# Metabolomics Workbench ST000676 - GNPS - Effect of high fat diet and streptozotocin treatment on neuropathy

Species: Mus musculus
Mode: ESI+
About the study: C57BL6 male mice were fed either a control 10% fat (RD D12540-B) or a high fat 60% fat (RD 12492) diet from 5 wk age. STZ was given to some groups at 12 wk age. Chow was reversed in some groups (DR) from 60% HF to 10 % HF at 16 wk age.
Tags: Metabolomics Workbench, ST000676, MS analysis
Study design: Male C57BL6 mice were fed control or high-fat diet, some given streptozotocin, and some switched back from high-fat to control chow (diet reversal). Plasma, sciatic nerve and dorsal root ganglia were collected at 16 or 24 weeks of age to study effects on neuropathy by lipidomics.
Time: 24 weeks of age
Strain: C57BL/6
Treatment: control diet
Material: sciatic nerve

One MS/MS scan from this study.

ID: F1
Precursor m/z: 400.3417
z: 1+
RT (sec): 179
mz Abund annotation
400.3435 100.0 C23H46NO4+ precursor
383.3624 11.4
383.3209 3.6
383.3016 1.2
365.3686 1.8
365.3538 1.8
351.2859 8.1 C22H39O3+ loss of CH7NO
341.2957 1.7
341.2665 2.3 C20H37O4+ loss of C3H9N
337.3426 2.3
322.2757 1.7
311.3020 6.0
239.2326 1.0
179.1421 1.6 C12H19O+
119.0858 0.5
113.1342 0.7
88.1128 13.6 C5H14N+
85.0278 7.6 C4H5O2+
83.0824 1.4
74.0958 0.8 C4H12N+
60.0797 1.2 C3H10N+
59.0601 1.4
$$$$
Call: Lipid: CAR 16:0 (C23H45NO4, [M+H]+).
